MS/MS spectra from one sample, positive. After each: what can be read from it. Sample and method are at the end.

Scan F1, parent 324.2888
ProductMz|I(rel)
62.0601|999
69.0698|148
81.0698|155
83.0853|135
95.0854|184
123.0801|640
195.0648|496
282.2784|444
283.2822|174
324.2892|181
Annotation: Level 3: NAE 18:2 | C20H37NO2 | [M+H]+. Eluted at 8.1 min.
Assigned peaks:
- 324.2892 C20H38NO2+ precursor
- 282.2784 C18H36NO+ (loss of C2H2O)
- 123.0801 C8H11O+
- 95.0854 C7H11+
- 83.0853 C6H11+
- 81.0698 C6H9+
- 69.0698 C5H9+
- 62.0601 C2H8NO+

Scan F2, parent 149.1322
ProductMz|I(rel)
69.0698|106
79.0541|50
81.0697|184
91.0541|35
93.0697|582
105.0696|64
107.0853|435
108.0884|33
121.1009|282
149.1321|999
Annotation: Ion formula C11H17+; adduct and structure open. Estimated probability 1.00. Eluted at 8.2 min.
Assigned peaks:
- 149.1321 C11H17+ precursor
- 121.1009 C9H13+ (loss of C2H4)
- 107.0853 C8H11+ (loss of C3H6)
- 105.0696 C8H9+ (loss of C3H8)
- 93.0697 C7H9+ (loss of C4H8)
- 91.0541 C7H7+ (loss of C4H10)
- 81.0697 C6H9+ (loss of C5H8)
- 79.0541 C6H7+ (loss of C5H10)
- 69.0698 C5H9+ (loss of C6H8)

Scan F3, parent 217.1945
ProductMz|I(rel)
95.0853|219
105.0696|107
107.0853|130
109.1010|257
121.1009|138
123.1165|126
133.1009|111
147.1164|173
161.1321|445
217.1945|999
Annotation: Ion formula C16H25+; adduct and structure open. Estimated probability 1.00. Eluted at 8.2 min.
Assigned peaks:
- 217.1945 C16H25+ precursor
- 161.1321 C12H17+ (loss of C4H8)
- 147.1164 C11H15+ (loss of C5H10)
- 133.1009 C10H13+ (loss of C6H12)
- 123.1165 C9H15+ (loss of C7H10)
- 121.1009 C9H13+ (loss of C7H12)
- 109.1010 C8H13+ (loss of C8H12)
- 107.0853 C8H11+ (loss of C8H14)
- 105.0696 C8H9+ (loss of C8H16)
- 95.0853 C7H11+ (loss of C9H14)

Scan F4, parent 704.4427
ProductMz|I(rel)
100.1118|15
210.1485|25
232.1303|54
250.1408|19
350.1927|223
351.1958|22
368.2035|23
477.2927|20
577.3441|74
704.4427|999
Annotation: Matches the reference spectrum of Enniatin A. Formula C36H63N3O9, ion [M+Na]+, structure CCC(C)C1C(=O)OC(C(C)C)C(=O)N(C)C(C(C)CC)C(=O)OC(C(C)C)C(=O)N(C)C(C(C)CC)C(=O)OC(C(C)C)C(=O)N1C. No standard was run, so an isomer is possible. Class: Organic acids and derivatives > Peptidomimetics. Eluted at 8.1 min.
Assigned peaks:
- 704.4427 C36H63N3NaO9+ precursor
- 577.3441 C29H50N2NaO8+ (loss of C7H13NO)
- 477.2927 C24H42N2NaO6+
- 368.2035 C17H31NNaO6+
- 250.1408 C12H21NNaO3+
- 232.1303 C12H19NNaO2+
- 210.1485 C12H20NO2+
- 100.1118 C6H14N+

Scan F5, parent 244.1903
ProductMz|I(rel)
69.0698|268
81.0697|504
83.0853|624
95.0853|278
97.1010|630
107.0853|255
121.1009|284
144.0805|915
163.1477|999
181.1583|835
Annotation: Ion C13H26NO3+, likely [M+H]+ of C13H25NO3; structure open. Class: Fatty Acyls. Estimated probability 0.90. Eluted at 8.5 min.
Possible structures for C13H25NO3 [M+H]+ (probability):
- 0.13 13-amino-13-oxotridecanoic acid, NC(=O)CCCCCCCCCCCC(=O)O (in silico)
- 0.87 something else
Assigned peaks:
- 181.1583 C12H21O+ (loss of CH5NO2)
- 163.1477 C12H19+ (loss of CH7NO3)
- 121.1009 C9H13+ (loss of C4H13NO3)
- 107.0853 C8H11+ (loss of C5H15NO3)
- 97.1010 C7H13+ (loss of C6H13NO3)
- 95.0853 C7H11+ (loss of C6H15NO3)
- 83.0853 C6H11+ (loss of C7H15NO3)
- 81.0697 C6H9+ (loss of C7H17NO3)
- 69.0698 C5H9+ (loss of C8H17NO3)

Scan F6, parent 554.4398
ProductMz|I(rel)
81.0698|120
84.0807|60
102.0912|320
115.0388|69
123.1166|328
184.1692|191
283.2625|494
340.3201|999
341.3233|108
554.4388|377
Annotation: Ion formula C32H60NO6+; adduct and structure open. Class: Fatty Acyls. Estimated probability 0.96. Eluted at 8.0 min.
Assigned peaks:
- 554.4388 C32H60NO6+ precursor
- 340.3201 C21H42NO2+
- 283.2625 C18H35O2+
- 184.1692 C11H22NO+
- 123.1166 C9H15+
- 115.0388 C5H7O3+
- 102.0912 C5H12NO+
- 84.0807 C5H10N+
- 81.0698 C6H9+

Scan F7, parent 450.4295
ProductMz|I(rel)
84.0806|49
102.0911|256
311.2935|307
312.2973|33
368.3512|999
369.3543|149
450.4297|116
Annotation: Ion formula C29H56NO2+; adduct and structure open. Estimated probability 0.97. Eluted at 8.7 min.
Assigned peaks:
- 450.4297 C29H56NO2+ precursor
- 368.3512 C23H46NO2+ (loss of C6H10)
- 311.2935 C20H39O2+ (loss of C9H17N)
- 102.0911 C5H12NO+
- 84.0806 C5H10N+

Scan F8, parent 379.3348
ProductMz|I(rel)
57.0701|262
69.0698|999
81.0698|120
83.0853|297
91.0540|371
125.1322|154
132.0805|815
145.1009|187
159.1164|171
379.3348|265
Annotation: Ion formula C28H43+; adduct and structure open. Class: Steroids and steroid derivatives. Estimated probability 1.00. Eluted at 8.3 min.
Possible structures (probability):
- 0.26 Ergosterol, CC(C)C(C)C=CC(C)C1CCC2C3=CC=C4CC(O)CCC4(C)C3CCC21C as [M+H-H2O]+
- 0.08 CC(C)C(C)C=CC(C)C1CCC2C3C(O)C=C4CC(O)CCC4(C)C3CCC12C as [M+H-2H2O]+
- 0.04 CC1=C(C=CC2=CCCC3(C)C2CCC3C(C)C=CC(C)C(C)C)CC(O)CC1 as [M+H-H2O]+
- 0.03 ergosta-7,22-diene-3beta,6beta-diol, CC(C)C(C)C=CC(C)C1CCC2C3=CC(O)C4CC(O)CCC4(C)C3CCC21C as [M+H-2H2O]+
- 0.59 something else
Assigned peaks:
- 379.3348 C28H43+ precursor
- 159.1164 C12H15+
- 145.1009 C11H13+
- 125.1322 C9H17+
- 91.0540 C7H7+
- 83.0853 C6H11+
- 81.0698 C6H9+
- 69.0698 C5H9+
- 57.0701 C4H9+

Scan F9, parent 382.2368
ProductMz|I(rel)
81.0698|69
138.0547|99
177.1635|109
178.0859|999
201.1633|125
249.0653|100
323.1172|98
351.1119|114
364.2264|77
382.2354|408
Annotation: Ion formula C24H32NO3+; adduct and structure open. Estimated probability 1.00. Eluted at 8.4 min.
Possible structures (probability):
- 0.06 CC=CC=CC1C=CC2CC(C)CCC2C1(C)C(=O)c1c(O)[nH]c(C(C)O)c1O as [M+H-H2O]+
- 0.04 CC=CC=CC1C=CC2CC(C)CCC2C1(C)C(=O)C1=C(O)C(=CC)NC1=O as [M+H]+ (in silico)
- 0.90 something else
Assigned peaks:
- 382.2354 C24H32NO3+ precursor
- 364.2264 C24H30NO2+ (loss of H2O)
- 201.1633 C15H21+ (loss of C9H11NO3)
- 178.0859 C10H12NO2+
- 177.1635 C13H21+
- 138.0547 C7H8NO2+
- 81.0698 C6H9+

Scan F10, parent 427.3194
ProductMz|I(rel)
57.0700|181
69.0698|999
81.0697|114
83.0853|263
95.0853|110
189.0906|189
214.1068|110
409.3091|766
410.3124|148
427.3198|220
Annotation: Ion C28H43O3+, likely [M+H]+ of C28H42O3; structure open. Class: Steroids and steroid derivatives. Estimated probability 0.82. Eluted at 8.2 min.
Possible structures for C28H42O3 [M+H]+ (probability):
- 0.07 5,8-Epidioxyergosta-6,9(11),22-trien-3-ol, CC(C)C(C)C=CC(C)C1CCC2C34C=CC5(CC(O)CCC5(C)C3=CCC12C)OO4
- 0.06 CC(C)C(C)C=CC(C)C1CCC2C3C(=O)C4OC45CC(O)CCC5(C)C3=CCC12C
- 0.87 something else
Assigned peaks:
- 427.3198 C28H43O3+ precursor
- 409.3091 C28H41O2+ (loss of H2O)
- 189.0906 C12H13O2+
- 95.0853 C7H11+
- 83.0853 C6H11+
- 81.0697 C6H9+
- 69.0698 C5H9+
- 57.0700 C4H9+

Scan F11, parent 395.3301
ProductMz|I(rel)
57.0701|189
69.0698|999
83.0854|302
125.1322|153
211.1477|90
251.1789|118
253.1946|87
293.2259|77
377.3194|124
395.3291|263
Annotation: Ion C28H43O+, likely [M+H]+ of C28H42O; structure open. Class: Steroids and steroid derivatives. Estimated probability 0.77. Eluted at 7.8 min.
Possible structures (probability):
- 0.34 CC(C)C(C)C=CC(C)C1CC=C2C3=C(CCC21C)C1(C)CCC(O)CC1=CC3 as [M+H]+
- 0.14 Cerevisterol, CC(C)C(C)C=CC(C)C1CCC2C3=CC(O)C4(O)CC(O)CCC4(C)C3CCC21C as [M+H-2H2O]+
- 0.52 something else
Assigned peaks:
- 395.3291 C28H43O+ precursor
- 377.3194 C28H41+ (loss of H2O)
- 293.2259 C22H29+ (loss of C6H14O)
- 253.1946 C19H25+ (loss of C9H18O)
- 251.1789 C19H23+ (loss of C9H20O)
- 211.1477 C16H19+ (loss of C12H24O)
- 125.1322 C9H17+
- 83.0854 C6H11+
- 69.0698 C5H9+
- 57.0701 C4H9+

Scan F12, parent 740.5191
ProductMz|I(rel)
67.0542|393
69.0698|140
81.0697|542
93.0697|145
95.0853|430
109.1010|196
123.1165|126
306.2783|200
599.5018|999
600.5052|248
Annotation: PE 36:4, C41H74NO8P, [M+H]+; phosphatidylethanolamine by its class-specific fragments. Eluted at 8.4 min.
Assigned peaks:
- 599.5018 C39H67O4+ (loss of C2H8NO4P)
- 306.2783 C20H36NO+
- 123.1165 C9H15+
- 109.1010 C8H13+
- 95.0853 C7H11+
- 93.0697 C7H9+
- 81.0697 C6H9+
- 69.0698 C5H9+
- 67.0542 C5H7+

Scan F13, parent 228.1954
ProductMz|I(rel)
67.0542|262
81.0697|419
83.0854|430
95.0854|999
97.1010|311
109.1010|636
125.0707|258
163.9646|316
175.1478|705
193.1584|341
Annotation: Ion formula C13H26NO2+; adduct and structure open. Class: Fatty Acyls. Estimated probability 1.00. Eluted at 8.4 min.
Assigned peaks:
- 193.1584 C13H21O+ (loss of H2O + NH3)
- 175.1478 C13H19+ (loss of 2 H2O + NH3)
- 109.1010 C8H13+ (loss of C5H13NO2)
- 97.1010 C7H13+ (loss of C6H13NO2)
- 95.0854 C7H11+ (loss of C6H15NO2)
- 83.0854 C6H11+ (loss of C7H15NO2)
- 81.0697 C6H9+ (loss of C7H17NO2)
- 67.0542 C5H7+ (loss of C8H19NO2)

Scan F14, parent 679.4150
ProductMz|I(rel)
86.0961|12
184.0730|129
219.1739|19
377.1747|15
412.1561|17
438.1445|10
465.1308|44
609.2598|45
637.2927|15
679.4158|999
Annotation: Unassigned. Eluted at 8.1 min.

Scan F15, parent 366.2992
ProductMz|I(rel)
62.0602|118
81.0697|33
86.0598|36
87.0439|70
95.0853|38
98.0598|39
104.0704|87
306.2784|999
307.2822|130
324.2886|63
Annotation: Ion C22H40NO3+, likely [M+H]+ of C22H39NO3; structure open. Class: Fatty Acyls. Estimated probability 0.84. Eluted at 7.8 min.
Possible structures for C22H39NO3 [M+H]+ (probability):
- 0.22 CCCCCC=CCC=CCCCCCCCC(=O)NCCOC(C)=O (in silico)
- 0.78 something else
Assigned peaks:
- 324.2886 C20H38NO2+ (loss of C2H2O)
- 306.2784 C20H36NO+ (loss of C2H4O2)
- 104.0704 C4H10NO2+
- 87.0439 C4H7O2+
- 62.0602 C2H8NO+

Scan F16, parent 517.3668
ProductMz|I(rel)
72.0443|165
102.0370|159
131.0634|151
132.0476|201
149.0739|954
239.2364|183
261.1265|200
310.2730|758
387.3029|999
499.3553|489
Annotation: Ion C27H53N2O5S+, likely [M+H]+ of C27H52N2O5S; structure open. Class: Fatty Acyls. Estimated probability 0.98. Eluted at 8.1 min.
Possible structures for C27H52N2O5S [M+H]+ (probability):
- 0.14 CCCCCCCCCCCCCCCC(=O)SCCNC(=O)CCNC(=O)C(O)C(C)(C)CO (in silico)
- 0.03 CC(C)CCCCCCCCCCCCC(=O)SCCNC(=O)CCNC(=O)C(O)C(C)(C)CO (in silico)
- 0.83 something else
Assigned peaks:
- 499.3553 C27H51N2O4S+ (loss of H2O)
- 387.3029 C21H43N2O2S+ (loss of C6H10O3)
- 310.2730 C19H36NO2+
- 239.2364 C16H31O+
- 149.0739 C5H13N2OS+
- 132.0476 C5H10NOS+
- 131.0634 C5H11N2S+
- 102.0370 C4H8NS+
- 72.0443 C3H6NO+

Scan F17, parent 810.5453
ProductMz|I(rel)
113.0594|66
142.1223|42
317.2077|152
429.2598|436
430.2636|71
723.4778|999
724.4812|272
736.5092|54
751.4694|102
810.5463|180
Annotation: No annotation. Eluted at 8.4 min.

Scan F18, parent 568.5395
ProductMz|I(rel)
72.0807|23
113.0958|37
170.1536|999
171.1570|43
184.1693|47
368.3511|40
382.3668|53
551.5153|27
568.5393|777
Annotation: Level 4: C34H69N3O3 | [M+H]+. Eluted at 8.5 min.
Assigned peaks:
- 568.5393 C34H70N3O3+ precursor
- 382.3668 C24H48NO2+ (loss of C10H22N2O)
- 184.1693 C11H22NO+
- 170.1536 C10H20NO+

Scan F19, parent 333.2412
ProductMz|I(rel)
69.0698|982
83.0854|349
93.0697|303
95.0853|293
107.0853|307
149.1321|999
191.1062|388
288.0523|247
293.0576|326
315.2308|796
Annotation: Ion formula C21H33O3+; adduct and structure open. Class: Prenol lipids. Estimated probability 1.00. Eluted at 8.0 min.
Assigned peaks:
- 315.2308 C21H31O2+ (loss of H2O)
- 191.1062 C12H15O2+ (loss of C9H18O)
- 149.1321 C11H17+ (loss of C10H16O3)
- 107.0853 C8H11+
- 95.0853 C7H11+
- 93.0697 C7H9+
- 83.0854 C6H11+
- 69.0698 C5H9+

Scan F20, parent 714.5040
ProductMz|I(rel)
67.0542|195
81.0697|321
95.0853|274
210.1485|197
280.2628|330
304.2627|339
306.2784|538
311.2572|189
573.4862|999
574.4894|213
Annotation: PE 34:3, C39H72NO8P, [M+H]+; phosphatidylethanolamine by its class-specific fragments. Eluted at 8.4 min.
Assigned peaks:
- 573.4862 C37H65O4+ (loss of C2H8NO4P)
- 311.2572 C19H35O3+
- 306.2784 C20H36NO+
- 304.2627 C20H34NO+
- 280.2628 C18H34NO+
- 210.1485 C12H20NO2+
- 95.0853 C7H11+
- 81.0697 C6H9+
- 67.0542 C5H7+

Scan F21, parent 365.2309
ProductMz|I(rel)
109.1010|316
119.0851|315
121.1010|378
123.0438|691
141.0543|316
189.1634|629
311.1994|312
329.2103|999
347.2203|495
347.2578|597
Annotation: Ion formula C21H33O5+; adduct and structure open. Estimated probability 1.00. Eluted at 8.7 min.
Assigned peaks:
- 347.2203 C21H31O4+ (loss of H2O)
- 329.2103 C21H29O3+ (loss of 2 H2O)
- 311.1994 C21H27O2+ (loss of 3 H2O)
- 189.1634 C14H21+ (loss of C7H12O5)
- 141.0543 C7H9O3+
- 123.0438 C7H7O2+
- 121.1010 C9H13+
- 119.0851 C9H11+
- 109.1010 C8H13+

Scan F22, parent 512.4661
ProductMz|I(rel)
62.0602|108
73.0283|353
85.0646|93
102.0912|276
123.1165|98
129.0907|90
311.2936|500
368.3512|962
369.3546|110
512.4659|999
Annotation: Ion formula C31H62NO4+; adduct and structure open. Class: Fatty Acyls. Estimated probability 0.97. Eluted at 8.0 min.
Assigned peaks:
- 512.4659 C31H62NO4+ precursor
- 368.3512 C23H46NO2+ (loss of C8H16O2)
- 311.2936 C20H39O2+
- 129.0907 C7H13O2+
- 123.1165 C9H15+
- 102.0912 C5H12NO+
- 85.0646 C5H9O+
- 73.0283 C3H5O2+
- 62.0602 C2H8NO+

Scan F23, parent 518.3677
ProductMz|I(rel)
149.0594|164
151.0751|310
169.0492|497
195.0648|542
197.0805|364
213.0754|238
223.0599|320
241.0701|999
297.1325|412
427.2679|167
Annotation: Ion C27H52NO8+, likely [M+NH4]+ of C27H48O8; structure open. Estimated probability 0.95. Eluted at 8.6 min.
Assigned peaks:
- 241.0701 C11H13O6+
- 223.0599 C11H11O5+
- 213.0754 C10H13O5+
- 197.0805 C10H13O4+
- 195.0648 C10H11O4+
- 169.0492 C8H9O4+
- 151.0751 C9H11O2+
- 149.0594 C9H9O2+

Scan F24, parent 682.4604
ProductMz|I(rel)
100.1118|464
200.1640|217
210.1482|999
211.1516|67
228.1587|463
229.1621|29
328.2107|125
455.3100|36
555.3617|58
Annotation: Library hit: Enniatin A; C36H63N3O9; [M+H]+; CCC(C)C1C(=O)OC(C(C)C)C(=O)N(C)C(C(C)CC)C(=O)OC(C(C)C)C(=O)N(C)C(C(C)CC)C(=O)OC(C(C)C)C(=O)N1C. Regioisomers cannot be ruled out by MS2. (Organic acids and derivatives / Peptidomimetics). Eluted at 8.1 min.
Assigned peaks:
- 555.3617 C29H51N2O8+ (loss of C7H13NO)
- 455.3100 C24H43N2O6+
- 328.2107 C17H30NO5+
- 228.1587 C12H22NO3+
- 210.1482 C12H20NO2+
- 200.1640 C11H22NO2+
- 100.1118 C6H14N+

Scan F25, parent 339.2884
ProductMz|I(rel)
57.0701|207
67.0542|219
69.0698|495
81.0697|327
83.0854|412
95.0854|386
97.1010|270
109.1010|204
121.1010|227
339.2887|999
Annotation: Ion formula C21H39O3+; adduct and structure open. Class: Glycerolipids. Estimated probability 1.00. Eluted at 8.0 min.
Assigned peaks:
- 339.2887 C21H39O3+ precursor
- 121.1010 C9H13+
- 109.1010 C8H13+
- 97.1010 C7H13+
- 95.0854 C7H11+
- 83.0854 C6H11+
- 81.0697 C6H9+
- 69.0698 C5H9+
- 67.0542 C5H7+
- 57.0701 C4H9+

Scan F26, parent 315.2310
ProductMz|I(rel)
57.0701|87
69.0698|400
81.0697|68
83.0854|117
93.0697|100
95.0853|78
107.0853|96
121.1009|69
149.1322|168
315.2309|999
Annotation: Ion formula C21H31O2+; adduct and structure open. Estimated probability 1.00. Eluted at 8.5 min.
Assigned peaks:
- 315.2309 C21H31O2+ precursor
- 149.1322 C11H17+ (loss of C10H14O2)
- 121.1009 C9H13+ (loss of C12H18O2)
- 107.0853 C8H11+
- 95.0853 C7H11+
- 93.0697 C7H9+
- 83.0854 C6H11+
- 81.0697 C6H9+
- 69.0698 C5H9+
- 57.0701 C4H9+

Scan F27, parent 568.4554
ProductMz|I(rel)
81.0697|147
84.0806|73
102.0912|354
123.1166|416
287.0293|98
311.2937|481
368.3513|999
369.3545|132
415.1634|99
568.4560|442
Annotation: Ion C33H62NO6+, likely [M+H]+ of C33H61NO6; structure open. Class: Fatty Acyls. Estimated probability 0.94. Eluted at 8.3 min.
Possible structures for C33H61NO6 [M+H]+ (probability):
- 0.22 CCCCCCCCCCCCCCCCCC(=O)OCCN1C(C)(C)CC(OC(=O)CCC(=O)O)CC1(C)C (in silico)
- 0.78 something else
Assigned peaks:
- 568.4560 C33H62NO6+ precursor
- 368.3513 C23H46NO2+
- 311.2937 C20H39O2+
- 123.1166 C9H15+
- 102.0912 C5H12NO+
- 84.0806 C5H10N+
- 81.0697 C6H9+

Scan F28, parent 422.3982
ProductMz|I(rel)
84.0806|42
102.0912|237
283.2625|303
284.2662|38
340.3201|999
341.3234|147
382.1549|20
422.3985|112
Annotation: Ion formula C27H52NO2+; adduct and structure open. Estimated probability 0.96. Eluted at 7.9 min.
Assigned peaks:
- 422.3985 C27H52NO2+ precursor
- 340.3201 C21H42NO2+ (loss of C6H10)
- 283.2625 C18H35O2+ (loss of C9H17N)
- 102.0912 C5H12NO+
- 84.0806 C5H10N+

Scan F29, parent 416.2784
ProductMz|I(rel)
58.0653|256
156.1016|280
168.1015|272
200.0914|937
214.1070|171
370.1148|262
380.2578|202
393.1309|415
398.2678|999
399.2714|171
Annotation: Ion C25H38NO4+, likely [M+H]+ of C25H37NO4; structure open. Estimated probability 0.98. Eluted at 8.5 min.
Possible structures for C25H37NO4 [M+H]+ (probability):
- 0.26 CC1CC(C)C2C(C=CC(C3(C)OC3C)C2C(=O)C2=C(O)C(C(C)C)N(C)C2=O)C1
- 0.74 something else
Assigned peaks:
- 398.2678 C25H36NO3+ (loss of H2O)
- 380.2578 C25H34NO2+ (loss of 2 H2O)
- 214.1070 C10H16NO4+
- 200.0914 C9H14NO4+
- 168.1015 C9H14NO2+
- 156.1016 C8H14NO2+
- 58.0653 C3H8N+

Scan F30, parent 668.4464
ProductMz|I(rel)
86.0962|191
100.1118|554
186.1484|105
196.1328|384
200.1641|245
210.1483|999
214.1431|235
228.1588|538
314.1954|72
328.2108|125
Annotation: Ion formula C35H62N3O9+; adduct and structure open. Class: Peptidomimetics. Estimated probability 1.00. Eluted at 7.8 min.
Assigned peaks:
- 328.2108 C17H30NO5+
- 314.1954 C16H28NO5+
- 228.1588 C12H22NO3+
- 214.1431 C11H20NO3+
- 210.1483 C12H20NO2+
- 200.1641 C11H22NO2+
- 196.1328 C11H18NO2+
- 186.1484 C10H20NO2+
- 100.1118 C6H14N+
- 86.0962 C5H12N+

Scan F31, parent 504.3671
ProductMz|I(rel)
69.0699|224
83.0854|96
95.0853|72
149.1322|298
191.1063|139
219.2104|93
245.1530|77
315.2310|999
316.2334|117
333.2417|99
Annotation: Ion formula C30H50NO5+; adduct and structure open. Estimated probability 0.96. Eluted at 8.0 min.
Assigned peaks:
- 333.2417 C21H33O3+ (loss of C9H17NO2)
- 315.2310 C21H31O2+ (loss of C9H19NO3)
- 245.1530 C16H21O2+
- 219.2104 C16H27+
- 191.1063 C12H15O2+
- 149.1322 C11H17+
- 95.0853 C7H11+
- 83.0854 C6H11+
- 69.0699 C5H9+

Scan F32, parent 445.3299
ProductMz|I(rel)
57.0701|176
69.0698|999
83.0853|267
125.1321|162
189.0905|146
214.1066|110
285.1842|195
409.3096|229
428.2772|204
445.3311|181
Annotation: Ion formula C28H45O4+; adduct and structure open. Estimated probability 1.00. Eluted at 8.2 min.
Assigned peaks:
- 445.3311 C28H45O4+ precursor
- 409.3096 C28H41O2+ (loss of 2 H2O)
- 285.1842 C19H25O2+ (loss of C9H20O2)
- 189.0905 C12H13O2+
- 125.1321 C9H17+
- 83.0853 C6H11+
- 69.0698 C5H9+
- 57.0701 C4H9+

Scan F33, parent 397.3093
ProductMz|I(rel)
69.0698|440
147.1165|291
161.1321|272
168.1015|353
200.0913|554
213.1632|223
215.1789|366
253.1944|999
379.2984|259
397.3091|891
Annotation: Ion formula C27H41O2+; adduct and structure open. Estimated probability 0.99. Eluted at 8.4 min.
Possible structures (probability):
- 0.24 diosgenin, CC1CCC2(OC1)OC1CC3C4CC=C5CC(O)CCC5(C)C4CCC3(C)C1C2C as [M+H-H2O]+
- 0.07 Spirosta-3,5-diene, CC1CCC2(OC1)OC1CC3C4CC=C5C=CCCC5(C)C4CCC3(C)C1C2C as [M+H]+
- 0.04 C=C1C2CC3C(CCC4CC(O)CCC43C)C2CC2OC3(CCC(C)CO3)C(C)C12 as [M+H-H2O]+
- 0.04 Chlorogenin, CC1CCC2(OC1)OC1CC3C4CC(O)C5CC(O)CCC5(C)C4CCC3(C)C1C2C as [M+H-2H2O]+
- 0.61 something else
Assigned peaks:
- 397.3091 C27H41O2+ precursor
- 379.2984 C27H39O+ (loss of H2O)
- 253.1944 C19H25+ (loss of C8H16O2)
- 215.1789 C16H23+ (loss of C11H18O2)
- 213.1632 C16H21+ (loss of C11H20O2)
- 161.1321 C12H17+
- 147.1165 C11H15+
- 69.0698 C5H9+

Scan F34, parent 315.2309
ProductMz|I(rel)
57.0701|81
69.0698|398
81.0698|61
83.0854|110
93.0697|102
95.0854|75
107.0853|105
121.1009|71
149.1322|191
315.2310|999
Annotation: Ion formula C21H31O2+; adduct and structure open. Estimated probability 1.00. Eluted at 8.0 min.
Assigned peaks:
- 315.2310 C21H31O2+ precursor
- 149.1322 C11H17+ (loss of C10H14O2)
- 121.1009 C9H13+ (loss of C12H18O2)
- 107.0853 C8H11+
- 95.0854 C7H11+
- 93.0697 C7H9+
- 83.0854 C6H11+
- 81.0698 C6H9+
- 69.0698 C5H9+
- 57.0701 C4H9+

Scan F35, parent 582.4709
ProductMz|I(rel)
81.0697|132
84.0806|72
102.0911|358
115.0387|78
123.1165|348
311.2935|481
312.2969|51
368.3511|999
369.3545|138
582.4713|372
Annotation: Ion formula C34H64NO6+; adduct and structure open. Estimated probability 0.93. Eluted at 8.7 min.
Assigned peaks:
- 582.4713 C34H64NO6+ precursor
- 368.3511 C23H46NO2+
- 311.2935 C20H39O2+
- 123.1165 C9H15+
- 115.0387 C5H7O3+
- 102.0911 C5H12NO+
- 84.0806 C5H10N+
- 81.0697 C6H9+

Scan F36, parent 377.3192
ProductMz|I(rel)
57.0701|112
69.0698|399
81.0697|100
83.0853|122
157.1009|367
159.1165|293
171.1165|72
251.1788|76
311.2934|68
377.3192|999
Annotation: Ion formula C28H41+; adduct and structure open. Estimated probability 0.99. Eluted at 7.8 min.
Possible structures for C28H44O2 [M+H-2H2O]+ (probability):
- 0.06 CC1=C(C=CC2=CCCC3(C)C2CCC3C(C)C=CC(C)C(C)C)CC(O)CC1O
- 0.05 CC(C)C(C)C=CC(C)C1CCC2C3=C(CCC21C)C1(C)CCC(O)CC1(O)C=C3 (in silico)
- 0.89 something else
Assigned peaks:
- 377.3192 C28H41+ precursor
- 251.1788 C19H23+ (loss of C9H18)
- 171.1165 C13H15+
- 159.1165 C12H15+
- 157.1009 C12H13+
- 83.0853 C6H11+
- 81.0697 C6H9+
- 69.0698 C5H9+
- 57.0701 C4H9+

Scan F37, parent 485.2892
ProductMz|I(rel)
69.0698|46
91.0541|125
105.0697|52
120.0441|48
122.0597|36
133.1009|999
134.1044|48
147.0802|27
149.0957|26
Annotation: C29H40O6, [M+H]+: CCCc1ccc(C2OC(C(O)CO)C3OC(c4ccc(CCC)cc4)OC(CCC)C3O2)cc1 or an isomer (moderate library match). Belongs to Benzenoids / Benzene and substituted derivatives. Eluted at 7.8 min.
Assigned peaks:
- 149.0957 C10H13O+
- 147.0802 C10H11O+
- 133.1009 C10H13+
- 105.0697 C8H9+
- 91.0541 C7H7+

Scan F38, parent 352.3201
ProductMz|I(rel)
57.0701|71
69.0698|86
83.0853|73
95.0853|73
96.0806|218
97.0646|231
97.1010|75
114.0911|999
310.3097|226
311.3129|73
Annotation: Ion formula C22H42NO2+; adduct and structure open. Estimated probability 0.92. Eluted at 8.6 min.
Assigned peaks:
- 310.3097 C20H40NO+ (loss of C2H2O)
- 114.0911 C6H12NO+
- 97.1010 C7H13+
- 97.0646 C6H9O+
- 96.0806 C6H10N+
- 95.0853 C7H11+
- 83.0853 C6H11+
- 69.0698 C5H9+
- 57.0701 C4H9+

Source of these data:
Species: Alternaria
Mass spectrometer: Q Exactive
Study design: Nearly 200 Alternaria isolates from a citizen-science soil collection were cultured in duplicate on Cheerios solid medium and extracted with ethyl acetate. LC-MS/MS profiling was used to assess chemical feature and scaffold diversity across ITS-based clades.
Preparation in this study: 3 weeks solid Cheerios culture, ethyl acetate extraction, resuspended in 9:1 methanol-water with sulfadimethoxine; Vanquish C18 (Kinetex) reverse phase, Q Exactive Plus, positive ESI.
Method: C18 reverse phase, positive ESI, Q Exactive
Material: fungal culture extract
Extract: ethyl acetate
Time: 3 weeks
Project: Chemical and Genetic Fungal Diversity
MassIVE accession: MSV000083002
